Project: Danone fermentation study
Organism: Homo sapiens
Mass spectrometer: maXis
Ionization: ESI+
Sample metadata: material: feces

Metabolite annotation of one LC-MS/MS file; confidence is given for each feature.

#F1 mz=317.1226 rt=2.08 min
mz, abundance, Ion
149.059, 1.000, C9H9O2+
150.063, 0.159, 
182.058, 0.088, 
194.058, 0.248, C10H10O4+•
197.080, 0.225, C10H13O4+
209.080, 0.224, C11H13O4+
227.093, 0.147, 
251.091, 0.081, C13H15O5+ loss of CH6O3
263.092, 0.095, 
281.102, 0.163, C14H17O6+ loss of 2 H2O
Best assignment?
The ion is C14H21O8+. (p = 0.98)

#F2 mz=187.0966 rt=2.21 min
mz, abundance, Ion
79.055, 0.106, C6H7+
81.069, 0.070, C6H9+
95.085, 0.178, C7H11+ loss of C2H4O4
123.080, 1.000, C8H11O+ loss of CH2O2 + H2O
133.063, 0.047, 
141.092, 0.317, 
151.076, 0.189, C9H11O2+ loss of 2 H2O
159.965, 0.038, 
169.086, 0.210, C9H13O3+ loss of H2O
187.096, 0.562, C9H15O4+ precursor
Which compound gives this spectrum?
C9H15O4+; most likely C9H14O4 as [M+H]+. No structure assigned. (p = 0.95).
Ranked candidates for C9H14O4 [M+H]+: 6% 3-(7-oxooxepan-2-yl)propanoic acid, O=C(O)CCC1CCCCC(=O)O1 | 94% other

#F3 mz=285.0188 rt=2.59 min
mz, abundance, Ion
92.050, 0.117, C6H6N+
108.044, 0.128, C6H6NO+
109.049, 0.027, 
110.058, 0.018, 
130.017, 0.045, C4H5ClN3+
156.011, 1.000, C6H6NO2S+
157.013, 0.050, 
158.004, 0.019, 
283.151, 0.075, 
285.020, 0.520, C10H10ClN4O2S+ precursor
Annotation?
[M+H]+ of C10H9ClN4O2S: Sulfachloropyridazine, Nc1ccc(S(=O)(=O)Nc2ccc(Cl)nn2)cc1. Class: Benzene and substituted derivatives. (p = 0.90).
Ranked candidates for C10H9ClN4O2S [M+H]+: 90% Sulfachloropyridazine, Nc1ccc(S(=O)(=O)Nc2ccc(Cl)nn2)cc1 | 4% Sulfaclozine, Nc1ccc(S(=O)(=O)Nc2cncc(Cl)n2)cc1 | 6% other

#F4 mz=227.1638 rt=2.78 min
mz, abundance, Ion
95.086, 0.136, C7H11+
99.082, 0.172, 
109.102, 0.318, C8H13+
123.080, 0.267, C8H11O+
127.112, 0.410, C8H15O+
151.113, 0.410, 
169.122, 0.171, C10H17O2+ loss of C3H6O
191.143, 0.322, C13H19O+ loss of 2 H2O
209.152, 1.000, C13H21O2+ loss of H2O
227.164, 0.490, C13H23O3+ precursor
Which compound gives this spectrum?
C13H23O3+; most likely C13H22O3 as [M+H]+. No structure assigned. (p = 0.93)

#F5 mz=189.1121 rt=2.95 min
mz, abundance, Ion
81.070, 0.051, 
83.085, 0.177, C6H11+
97.100, 0.377, C7H13+ loss of C2H4O4
107.086, 0.087, C8H11+ loss of CH6O4
125.096, 0.627, C8H13O+ loss of CH2O2 + H2O
126.099, 0.053, 
143.108, 0.087, 
153.089, 0.063, 
171.103, 0.310, 
189.112, 1.000, C9H17O4+ precursor
What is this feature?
Azelaic acid, C9H16O4, [M+H]+, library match (level 2). SMILES O=C(O)CCCCCCCC(=O)O Shorthand FA 9:1;O2. A positional isomer or stereoisomer could give the same spectrum. Class: Fatty Acyls.

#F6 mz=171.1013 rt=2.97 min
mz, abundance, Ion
81.071, 0.061, C6H9+ loss of C3H6O3
83.049, 0.048, C5H7O+ loss of C4H8O2
83.086, 0.342, C6H11+ loss of C3H4O3
97.101, 0.818, C7H13+ loss of C2H2O3
107.085, 0.110, C8H11+ loss of CH2O2 + H2O
125.096, 1.000, C8H13O+ loss of CH2O2
126.098, 0.068, 
135.079, 0.069, C9H11O+ loss of 2 H2O
153.089, 0.049, 
171.098, 0.056, 
Identity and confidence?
The ion is C9H15O3+. (p = 1.00) Possibly an in-source product of F5.

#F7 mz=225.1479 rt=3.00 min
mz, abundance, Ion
127.075, 0.084, C7H11O2+ loss of C6H10O
135.083, 0.117, 
137.093, 0.247, 
149.097, 0.247, C10H13O+ loss of C3H8O2
171.092, 0.093, 
189.044, 0.097, 
189.127, 0.134, C13H17O+ loss of 2 H2O
207.138, 0.840, C13H19O2+ loss of H2O
208.138, 0.226, 
225.149, 1.000, C13H21O3+ precursor
Annotation?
The ion is C13H21O3+. (p = 0.92).
Ranked candidates for C13H20O3 [M+H]+: 20% Annuionone A, CC(=O)CCC1C2(C)COC1(C)CC(=O)C2 | 4% C=C1COC2C1CCC1(C)OC(C)(C)OC21 | 76% other

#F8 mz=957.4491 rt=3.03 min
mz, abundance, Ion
107.049, 0.445, C7H7O+
133.065, 0.153, C9H9O+
147.081, 0.124, C10H11O+
187.111, 0.316, C13H15O+
281.153, 0.695, C19H21O2+
282.156, 0.103, 
299.163, 0.249, C19H23O3+
300.163, 0.096, 
317.174, 1.000, C19H25O4+
318.178, 0.185, 
What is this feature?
The ion is C50H69O18+. (p = 0.94).
Ranked candidates for C25H34O9 [2M+H]+: 30% OCC1OC(OC(CCc2ccc(O)cc2)CC(O)CCc2ccc(O)cc2)C(O)C(O)C1O | 70% other

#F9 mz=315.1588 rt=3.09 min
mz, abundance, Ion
105.033, 0.138, C7H5O+
107.050, 0.144, C7H7O+
108.052, 0.013, 
133.064, 0.102, 
149.059, 1.000, C9H9O2+
150.061, 0.102, 
177.090, 0.018, 
191.106, 0.049, C12H15O2+
245.067, 0.016, 
297.151, 0.019, 
What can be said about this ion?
Ion formula probably C19H23O4+. (p = 0.58)

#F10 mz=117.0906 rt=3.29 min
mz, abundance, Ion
74.932, 0.013, 
75.044, 0.103, C3H7O2+ loss of C3H6
76.047, 0.010, 
83.049, 0.039, C5H7O+ loss of CH6O
87.044, 0.097, C4H7O2+ loss of C2H6
89.060, 0.282, C4H9O2+ loss of C2H4
97.063, 0.016, 
99.081, 0.013, C6H11O+ loss of H2O
105.968, 0.013, 
117.091, 1.000, C6H13O2+ precursor
Which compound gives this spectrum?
C6H13O2+; most likely C6H12O2 as [M+H]+. No structure assigned. Class: Fatty Acyls. (p = 0.98).
Ranked candidates for C6H12O2 [M+H]+: 37% hexanoate, CCCCCC(=O)O | 7% 4-Methylvaleric acid, CC(C)CCC(=O)O | 4% 2-Methylvaleric Acid, CCCC(C)C(=O)O | 3% 2,2-dimethylbutyric acid, CCC(C)(C)C(=O)O | 3% 2-ethylbutyric acid, CCC(CC)C(=O)O | 46% other

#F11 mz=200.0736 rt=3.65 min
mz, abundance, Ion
91.054, 0.336, C7H7+
98.097, 0.091, C6H12N+
109.064, 0.098, C7H9O+ loss of C2H5NOS
119.060, 0.527, 
120.057, 0.086, 
153.090, 0.132, 
155.015, 0.880, C7H7O2S+ loss of C2H7N
156.014, 0.113, 
158.974, 0.125, 
200.073, 1.000, C9H14NO2S+ precursor
What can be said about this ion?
C9H14NO2S+; most likely C9H13NO2S as [M+H]+. No structure assigned. (p = 0.92).
Ranked candidates for C9H13NO2S [M+H]+: 19% N-Ethyl-o-toluenesulfonamide, CCNS(=O)(=O)c1ccccc1C | 13% Ethyl tosylamide, CCNS(=O)(=O)c1ccc(C)cc1 | 68% other

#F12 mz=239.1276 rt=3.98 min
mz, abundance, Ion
99.080, 0.013, 
105.033, 0.269, C7H5O+
106.037, 0.021, 
117.091, 0.119, C6H13O2+
123.044, 0.021, 
163.075, 1.000, C10H11O2+ loss of C3H8O2
164.079, 0.101, 
239.127, 0.015, C13H19O4+ precursor
What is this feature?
C13H19O4+; most likely C13H18O4 as [M+H]+. No structure assigned. Class: Benzene and substituted derivatives. (p = 1.00).
Ranked candidates for C13H18O4 [M+H]+: 30% 1-(2-hydroxypropoxy)propan-2-yl benzoate, CC(O)COCC(C)OC(=O)c1ccccc1 | 12% 3-(3-hydroxypropoxy)propyl benzoate, O=C(OCCCOCCCO)c1ccccc1 | 6% 2-(2-hydroxypropoxy)propyl benzoate, CC(O)COC(C)COC(=O)c1ccccc1 | 6% 1-(1-hydroxypropan-2-yloxy)propan-2-yl benzoate, CC(CO)OCC(C)OC(=O)c1ccccc1 | 3% 2-(1-hydroxypropan-2-yloxy)propyl benzoate, CC(CO)OC(C)COC(=O)c1ccccc1 | 43% other

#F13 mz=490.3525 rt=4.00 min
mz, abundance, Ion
161.133, 0.141, 
255.211, 0.091, C19H27+
261.110, 0.066, 
273.221, 0.213, C19H29O+
383.295, 0.122, C26H39O2+
412.319, 0.129, C27H42NO2+ loss of C2H6O3
430.330, 0.485, C27H44NO3+ loss of C2H4O2
431.335, 0.186, 
472.345, 0.065, 
490.353, 1.000, C29H48NO5+ precursor
Annotation?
C29H48NO5+; most likely C29H47NO5 as [M+H]+. No structure assigned. Class: Steroids and steroid derivatives. (p = 0.92).
Ranked candidates for C29H47NO5 [M+H]+: 15% CC(=O)OC1CC(CO)CNC12OC1CC3C4CCC5CC(O)CCC5(C)C4CCC3(C)C1C2C (in silico) | 3% CC(=O)OC1CCC2(C)C(CCC3C2CCC2(C)C3CC3OC4(NCC(CO)CC4O)C(C)C32)C1 (in silico) | 82% other

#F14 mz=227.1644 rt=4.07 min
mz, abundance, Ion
123.081, 0.281, C8H11O+
125.095, 0.142, 
127.113, 0.276, 
149.059, 0.195, 
151.111, 0.389, C10H15O+ loss of C3H8O2
191.142, 0.240, C13H19O+ loss of 2 H2O
203.113, 0.137, 
209.153, 1.000, C13H21O2+ loss of H2O
210.164, 0.237, 
227.164, 0.182, C13H23O3+ precursor
What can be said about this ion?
The ion is C13H23O3+. (p = 0.98)

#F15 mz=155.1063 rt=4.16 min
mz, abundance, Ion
81.033, 0.048, C5H5O+ loss of C4H10O
81.069, 0.038, 
93.071, 0.034, 
95.051, 0.048, 
95.085, 0.067, C7H11+ loss of C2H4O2
109.101, 1.000, C8H13+ loss of CH2O2
110.105, 0.051, 
119.086, 0.019, 
137.096, 0.276, C9H13O+ loss of H2O
155.106, 0.315, C9H15O2+ precursor
Which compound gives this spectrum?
The ion is C9H15O2+. (p = 1.00)

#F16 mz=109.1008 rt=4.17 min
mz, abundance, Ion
79.054, 0.041, C6H7+ loss of C2H6
81.071, 0.111, C6H9+ loss of C2H4
92.044, 0.041, 
96.007, 0.041, 
109.100, 1.000, C8H13+ precursor
Annotation?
The ion is C8H13+. Class: Unsaturated hydrocarbons. (p = 0.92)

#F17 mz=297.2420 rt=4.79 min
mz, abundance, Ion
95.085, 0.160, C7H11+
127.112, 0.343, C8H15O+
149.133, 0.135, C11H17+
153.129, 0.156, 
233.227, 0.417, C17H29+ loss of CH2O2 + H2O
243.211, 0.197, C18H27+ loss of 3 H2O
261.221, 0.203, C18H29O+ loss of 2 H2O
279.231, 1.000, C18H31O2+ loss of H2O
280.233, 0.173, 
297.243, 0.157, C18H33O3+ precursor
Annotation?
The ion is C18H33O3+. (p = 1.00)

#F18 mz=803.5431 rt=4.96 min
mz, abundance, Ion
355.263, 0.025, 
391.286, 0.022, 
413.266, 1.000, C24H38NaO4+
414.269, 0.254, 
415.271, 0.044, 
431.272, 0.039, 
605.398, 0.045, 
605.896, 0.043, 
606.404, 0.023, 
803.544, 0.115, C48H76NaO8+ precursor
Which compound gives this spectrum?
The ion is C48H76NaO8+. Class: Steroids and steroid derivatives. (p = 1.00)

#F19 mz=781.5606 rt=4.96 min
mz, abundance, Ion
145.101, 0.052, C11H13+
309.258, 0.348, C23H33+
310.262, 0.081, 
337.254, 0.085, C24H33O+
355.262, 0.381, C24H35O2+
356.266, 0.116, 
373.274, 0.466, C24H37O3+
374.275, 0.126, 
391.284, 1.000, C24H39O4+
392.288, 0.244, 
What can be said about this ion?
The ion is C48H77O8+. Class: Steroids and steroid derivatives. (p = 1.00)

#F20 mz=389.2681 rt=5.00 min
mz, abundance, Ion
145.101, 0.240, C11H13+
147.115, 0.150, 
199.150, 0.154, 
309.258, 0.327, C23H33+ loss of CH4O4
325.252, 0.417, C23H33O+ loss of CH2O2 + H2O
337.254, 0.156, 
355.263, 0.689, 
371.257, 1.000, C24H35O3+ loss of H2O
372.261, 0.214, 
373.274, 0.723, 
Identity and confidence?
The ion is C24H37O4+. Class: Steroids and steroid derivatives. (p = 1.00).
Ranked candidates for C24H36O4 [M+H]+: 20% 3,12-Diketocholanic acid, CC(CCC(=O)O)C1CCC2C3CCC4CC(=O)CCC4(C)C3CC(=O)C12C | 80% other
